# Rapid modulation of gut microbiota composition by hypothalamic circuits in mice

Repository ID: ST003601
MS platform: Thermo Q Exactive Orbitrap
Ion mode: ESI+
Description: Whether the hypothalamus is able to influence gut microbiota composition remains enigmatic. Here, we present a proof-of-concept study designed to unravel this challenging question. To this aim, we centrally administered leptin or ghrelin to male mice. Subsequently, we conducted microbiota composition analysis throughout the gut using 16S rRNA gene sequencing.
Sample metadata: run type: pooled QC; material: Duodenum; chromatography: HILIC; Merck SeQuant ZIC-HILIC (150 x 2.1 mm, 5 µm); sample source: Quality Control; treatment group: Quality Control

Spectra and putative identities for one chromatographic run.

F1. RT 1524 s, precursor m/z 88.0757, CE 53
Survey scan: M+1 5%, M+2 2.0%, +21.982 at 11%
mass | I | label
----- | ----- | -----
62.0610 | 3 | C2H8NO+ (C2H2 lost)
70.0653 | 41 | C4H8N+ (H2O lost)
71.0129 | 24 | 
71.0857 | 4 | 
88.0758 | 100 | precursor
Likely formula C4H9NO ([M+H]+, ion C4H10NO+).
Ranked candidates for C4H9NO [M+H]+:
- 2-(1-Aziridinyl)ethanol, OCCN1CC1, p=32%
- pyrrolidin-3-ol, OC1CCNC1, p=6%
- 3-aminobutan-2-one, CC(=O)C(C)N, p=5%
- other, p=57%

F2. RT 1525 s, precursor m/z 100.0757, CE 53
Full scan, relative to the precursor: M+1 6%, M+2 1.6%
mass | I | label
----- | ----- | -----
56.0499 | 3 | 
57.0449 | 3 | 
58.0654 | 10 | C3H8N+ (C2H2O lost)
59.9100 | 3 | 
61.0288 | 21 | 
61.0400 | 74 | 
70.0653 | 9 | C4H8N+ (CH2O lost)
72.0445 | 35 | C3H6NO+ (C2H4 lost)
86.0603 | 4 | C4H8NO+ (CH2 lost)
87.0680 | 100 | 
The ion is C5H10NO+.

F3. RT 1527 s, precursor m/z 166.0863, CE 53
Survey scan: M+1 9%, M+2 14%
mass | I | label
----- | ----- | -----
79.0544 | 5 | C6H7+ from *c1ccccc1
91.0543 | 6 | C7H7+ benzyl/tropylium
92.0030 | 4 | 
93.0701 | 4 | C7H9+ from *Cc1ccccc1
95.0492 | 8 | C6H7O+ (C3H5NO lost)
103.0543 | 36 | C8H7+ (CH5NO2 lost)
105.0450 | 4 | 
120.0809 | 100 | C8H10N+ phenylalanine immonium
166.0859 | 4 | precursor
[M+H]+ of Phenylalanine (C9H11NO2); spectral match. c1ccc(CC(N)C(=O)O)cc1

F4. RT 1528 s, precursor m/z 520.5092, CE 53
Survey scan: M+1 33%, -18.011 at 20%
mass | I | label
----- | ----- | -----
55.0546 | 20 | C4H7+
57.0702 | 6 | C4H9+
67.0544 | 14 | C5H7+
69.0702 | 9 | C5H9+
73.9583 | 4 | 
79.0544 | 16 | C6H7+
81.0701 | 14 | C6H9+
82.0652 | 13 | C5H8N+
83.0859 | 6 | C6H11+
92.0030 | 6 | 
93.0699 | 9 | C7H9+
264.2683 | 19 | C18H34N+
375.2986 | 6 | 
398.1326 | 6 | 
423.3529 | 6 | 
516.8365 | 6 | 
520.5087 | 100 | precursor
Head-group and chain ions give ceramide: Cer 18:1;O2/16:0, C34H67NO3, [M+H-H2O]+.

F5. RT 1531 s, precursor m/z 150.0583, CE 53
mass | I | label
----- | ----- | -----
56.0498 | 100 | C3H6N+ (C2H6O2S lost)
61.0109 | 94 | C2H5S+ (C3H7NO2 lost)
92.0017 | 27 | 
102.0549 | 22 | C4H8NO2+ (CH4S lost)
104.0530 | 64 | C4H10NS+ (CH2O2 lost)
133.0318 | 44 | C5H9O2S+ (NH3 lost)
[M+H]+, C5H11NO2S, CSCCC(N)C(=O)O, Methionine [level 2]. Belongs to Carboxylic acids and derivatives.

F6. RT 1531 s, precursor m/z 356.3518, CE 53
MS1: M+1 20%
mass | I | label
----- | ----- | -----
56.0782 | 5 | 
57.0702 | 15 | C4H9+
67.0545 | 9 | C5H7+
70.0652 | 9 | C4H8N+
72.0809 | 81 | C4H10N+
90.0915 | 19 | C4H12NO+
128.8868 | 6 | 
301.1447 | 7 | 
311.2928 | 10 | 
317.3148 | 6 | 
356.3524 | 100 | precursor
Likely formula C22H45NO2 ([M+H]+, ion C22H46NO2+). Likely class: Fatty Acyls.
Ranked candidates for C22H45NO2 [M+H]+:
- 2-(dimethylamino)ethyl octadecanoate, CCCCCCCCCCCCCCCCCC(=O)OCCN(C)C, p=28%
- 1-(dimethylamino)ethyl octadecanoate, CCCCCCCCCCCCCCCCCC(=O)OC(C)N(C)C, p=4%
- other, p=68%

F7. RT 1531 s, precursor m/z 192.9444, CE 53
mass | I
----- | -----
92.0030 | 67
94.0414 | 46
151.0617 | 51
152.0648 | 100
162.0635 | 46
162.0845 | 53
Unknown.

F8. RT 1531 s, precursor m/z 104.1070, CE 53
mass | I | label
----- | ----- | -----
58.0655 | 100 | C3H8N+ (C2H6O lost)
60.0810 | 12 | C3H10N+ (C2H4O lost)
69.0335 | 4 | 
72.0807 | 3 | 
86.0603 | 4 | 
86.0964 | 2 | 
87.0441 | 12 | 
104.1071 | 50 | precursor
The ion is C5H14NO+. Likely class: Organonitrogen compounds.

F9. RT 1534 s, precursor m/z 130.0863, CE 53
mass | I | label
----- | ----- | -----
50.9356 | 4 | 
57.0702 | 16 | C4H9+ (C2H3NO2 lost)
70.0653 | 8 | C4H8N+ (C2H4O2 lost)
71.0129 | 90 | C3H3O2+ (C3H9N lost)
74.0965 | 10 | C4H12N+ (C2O2 lost)
75.9762 | 5 | 
84.0809 | 38 | C5H10N+ (CH2O2 lost)
85.0398 | 8 | 
88.0394 | 100 | C3H6NO2+ (C3H6 lost)
130.0865 | 9 | precursor
Likely formula C6H11NO2 ([M+H]+, ion C6H12NO2+).
Ranked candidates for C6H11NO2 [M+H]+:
- CC(C)NC(=O)C=CO (in silico), p=9%
- 3-propoxyprop-2-enamide, CCCOC=CC(N)=O, p=3%
- 3-hydroxy-N-propylprop-2-enamide, CCCNC(=O)C=CO, p=3%
- other, p=85%

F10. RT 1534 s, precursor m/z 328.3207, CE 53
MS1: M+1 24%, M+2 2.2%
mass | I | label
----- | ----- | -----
53.0026 | 3 | 
56.0497 | 3 | 
57.0575 | 4 | 
57.0703 | 9 | C4H9+
70.0653 | 12 | C4H8N+
71.0858 | 5 | C5H11+
72.0809 | 85 | C4H10N+
76.8956 | 3 | 
90.0916 | 21 | C4H12NO+
92.0042 | 3 | 
217.2550 | 4 | 
277.9276 | 4 | 
283.2633 | 17 | C18H35O2+ (C2H7N lost)
328.3208 | 100 | precursor
Likely formula C20H41NO2 ([M+H]+, ion C20H42NO2+). Likely class: Fatty Acyls.
Ranked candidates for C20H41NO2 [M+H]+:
- 2-(dimethylamino)ethyl hexadecanoate, CCCCCCCCCCCCCCCC(=O)OCCN(C)C, p=16%
- 1-(dimethylamino)ethyl hexadecanoate, CCCCCCCCCCCCCCCC(=O)OC(C)N(C)C, p=9%
- other, p=75%

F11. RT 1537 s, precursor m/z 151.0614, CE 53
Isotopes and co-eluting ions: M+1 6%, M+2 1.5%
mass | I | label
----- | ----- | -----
55.0296 | 5 | C2H3N2+ (C4H4N2O lost)
67.0292 | 2 | C3H3N2+ (C3H4N2O lost)
69.0449 | 2 | C3H5N2+ (C3H2N2O lost)
79.0292 | 2 | C4H3N2+ (C2H4N2O lost)
81.0447 | 2 | C4H5N2+ (C2H2N2O lost)
82.0403 | 5 | C3H4N3+ (C3H3NO lost)
87.0040 | 1 | 
94.0402 | 5 | C4H4N3+ (C2H3NO lost)
95.0538 | 1 | 
96.0554 | 2 | C4H6N3+ (C2HNO lost)
97.0400 | 1 | C4H5N2O+ (C2H2N2 lost)
106.0401 | 3 | C5H4N3+ (CH3NO lost)
108.0556 | 3 | C5H6N3+ (HNCO lost)
110.0351 | 13 | C4H4N3O+ (C2H3N lost)
124.0508 | 5 | C5H6N3O+ (HCN lost)
133.0509 | 9 | C6H5N4+ (H2O lost)
151.0616 | 100 | precursor
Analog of Hypoxanthine (O=c1[nH]cnc2[nH]cnc12); mass difference +14.0157, +CH2. 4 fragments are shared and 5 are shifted. So [M+H]+ of C6H6N4O. The link is tentative.

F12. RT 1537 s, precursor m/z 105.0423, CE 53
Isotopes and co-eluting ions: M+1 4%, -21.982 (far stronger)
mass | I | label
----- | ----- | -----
53.0159 | 8 | 
59.0687 | 22 | 
64.0160 | 100 | C2H3NNa+ (C2H3N lost)
92.0005 | 10 | 
The ion is C4H6N2Na+. This ion alone may not settle the call.

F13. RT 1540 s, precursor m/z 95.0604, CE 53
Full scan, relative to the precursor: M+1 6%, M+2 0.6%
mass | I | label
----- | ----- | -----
54.0343 | 100 | C3H4N+ (C2H3N lost)
55.0420 | 2 | 
95.0603 | 3 | precursor
The ion is C5H7N2+.

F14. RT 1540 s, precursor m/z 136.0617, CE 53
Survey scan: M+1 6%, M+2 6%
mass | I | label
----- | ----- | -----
67.0295 | 4 | C3H3N2+ (C2H3N3 lost)
91.0542 | 4 | 
92.0249 | 6 | C4H2N3+ (CH4N2 lost)
94.0402 | 4 | C4H4N3+ (CH2N2 lost)
119.0351 | 18 | C5H3N4+ (NH3 lost)
119.8343 | 3 | 
136.0620 | 100 | precursor
The ion is C5H6N5+.

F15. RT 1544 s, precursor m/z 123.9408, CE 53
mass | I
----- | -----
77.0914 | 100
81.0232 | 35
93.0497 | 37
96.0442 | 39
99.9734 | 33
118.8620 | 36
No confident match or formula.

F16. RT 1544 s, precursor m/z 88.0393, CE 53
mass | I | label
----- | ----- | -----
54.8913 | 8 | 
70.0653 | 89 | 
71.0130 | 100 | C3H3O2+ (NH3 lost)
88.0392 | 30 | precursor
The ion is C3H6NO2+.

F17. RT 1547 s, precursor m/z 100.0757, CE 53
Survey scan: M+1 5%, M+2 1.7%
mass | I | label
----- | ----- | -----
58.0654 | 8 | C3H8N+ (C2H2O lost)
58.9796 | 2 | 
61.0287 | 20 | 
61.0399 | 68 | 
70.0652 | 8 | C4H8N+ (CH2O lost)
72.0445 | 35 | C3H6NO+ (C2H4 lost)
87.0679 | 100 | 
The ion is C5H10NO+.

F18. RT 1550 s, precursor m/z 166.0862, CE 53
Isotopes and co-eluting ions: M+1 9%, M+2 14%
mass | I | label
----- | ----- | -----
79.0544 | 7 | C6H7+ from *c1ccccc1
91.0542 | 9 | C7H7+ benzyl/tropylium
93.0699 | 5 | C7H9+ from *Cc1ccccc1
95.0492 | 10 | C6H7O+ (C3H5NO lost)
103.0543 | 40 | C8H7+ (CH5NO2 lost)
105.0447 | 3 | 
107.0493 | 4 | C7H7O+ (C2H5NO lost)
120.0809 | 100 | C8H10N+ phenylalanine immonium
151.1253 | 3 | 
166.0862 | 4 | precursor
C9H11NO2, seen as [M+H]+. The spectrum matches Phenylalanine, NC(Cc1ccccc1)C(=O)O (MSI level 2). Belongs to Organic acids and derivatives > Carboxylic acids and derivatives.

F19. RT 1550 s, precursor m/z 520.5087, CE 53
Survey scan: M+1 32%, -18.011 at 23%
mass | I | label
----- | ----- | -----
50.0138 | 7 | 
55.0546 | 19 | C4H7+
67.0545 | 17 | C5H7+
69.0700 | 8 | C5H9+
79.0543 | 16 | C6H7+
81.0697 | 13 | C6H9+
82.0652 | 15 | C5H8N+
92.0033 | 7 | 
92.8986 | 6 | 
93.0696 | 10 | C7H9+
94.1099 | 6 | 
95.0487 | 7 | C6H7O+
95.0860 | 7 | C7H11+
241.9467 | 7 | 
264.2694 | 17 | C18H34N+
280.2642 | 11 | C18H34NO+
520.5086 | 100 | precursor
Fragments are those of a ceramide. Mass fits Cer 18:1;O2/16:0, C34H67NO3, as [M+H-H2O]+.

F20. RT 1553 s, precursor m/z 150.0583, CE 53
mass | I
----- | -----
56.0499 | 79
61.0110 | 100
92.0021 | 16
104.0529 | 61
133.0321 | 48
Unknown.

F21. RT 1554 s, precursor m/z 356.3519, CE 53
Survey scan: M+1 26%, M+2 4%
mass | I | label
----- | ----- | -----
57.0576 | 9 | 
57.0703 | 8 | C4H9+
70.0652 | 10 | C4H8N+
72.0809 | 93 | C4H10N+
90.0918 | 12 | C4H12NO+
197.1014 | 6 | 
311.2955 | 14 | C20H39O2+ (C2H7N lost)
356.3518 | 100 | precursor
Likely formula C22H45NO2 ([M+H]+, ion C22H46NO2+). Likely class: Fatty Acyls.
Ranked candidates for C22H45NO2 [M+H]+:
- 2-(dimethylamino)ethyl octadecanoate, CCCCCCCCCCCCCCCCCC(=O)OCCN(C)C, p=28%
- 1-(dimethylamino)ethyl octadecanoate, CCCCCCCCCCCCCCCCCC(=O)OC(C)N(C)C, p=4%
- other, p=68%

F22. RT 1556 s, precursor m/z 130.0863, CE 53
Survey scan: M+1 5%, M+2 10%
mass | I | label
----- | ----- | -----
51.9897 | 4 | 
52.0153 | 3 | 
56.0498 | 3 | 
57.0702 | 17 | C4H9+ (C2H3NO2 lost)
70.0654 | 6 | C4H8N+ (C2H4O2 lost)
71.0129 | 85 | C3H3O2+ (C3H9N lost)
71.0608 | 4 | 
73.0716 | 4 | 
74.0965 | 12 | C4H12N+ (C2O2 lost)
83.9002 | 4 | 
84.0809 | 38 | C5H10N+ (CH2O2 lost)
85.0397 | 9 | 
88.0394 | 100 | C3H6NO2+ (C3H6 lost)
89.0790 | 6 | 
92.0019 | 4 | 
130.0866 | 19 | precursor
Likely formula C6H11NO2 ([M+H]+, ion C6H12NO2+).
Ranked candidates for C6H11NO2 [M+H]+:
- CC(C)NC(=O)C=CO (in silico), p=9%
- 3-propoxyprop-2-enamide, CCCOC=CC(N)=O, p=3%
- 3-hydroxy-N-propylprop-2-enamide, CCCNC(=O)C=CO, p=3%
- other, p=85%

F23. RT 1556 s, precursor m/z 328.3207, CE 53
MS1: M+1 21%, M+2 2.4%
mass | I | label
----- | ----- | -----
53.0525 | 3 | 
56.0498 | 3 | 
57.0702 | 16 | C4H9+
67.0543 | 3 | 
70.0652 | 13 | C4H8N+
71.0857 | 4 | C5H11+
72.0809 | 87 | C4H10N+
90.0916 | 20 | C4H12NO+
92.0042 | 6 | 
94.0091 | 4 | 
95.0857 | 6 | C7H11+
183.9948 | 4 | 
209.7938 | 4 | 
283.2633 | 23 | C18H35O2+ (C2H7N lost)
308.7726 | 3 | 
328.3208 | 100 | precursor
Likely formula C20H41NO2 ([M+H]+, ion C20H42NO2+).
Ranked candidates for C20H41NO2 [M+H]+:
- 2-(dimethylamino)ethyl hexadecanoate, CCCCCCCCCCCCCCCC(=O)OCCN(C)C, p=16%
- 1-(dimethylamino)ethyl hexadecanoate, CCCCCCCCCCCCCCCC(=O)OC(C)N(C)C, p=9%
- other, p=75%

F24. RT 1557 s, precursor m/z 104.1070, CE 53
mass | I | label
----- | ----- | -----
58.0655 | 100 | C3H8N+ (C2H6O lost)
60.0812 | 9 | C3H10N+ (C2H4O lost)
69.0337 | 2 | 
72.0810 | 2 | 
86.0600 | 2 | 
87.0441 | 4 | 
104.1071 | 28 | precursor
The ion is C5H14NO+.

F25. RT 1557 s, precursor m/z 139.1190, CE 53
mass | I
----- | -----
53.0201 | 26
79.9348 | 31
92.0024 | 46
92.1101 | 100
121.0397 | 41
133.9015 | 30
Unknown.
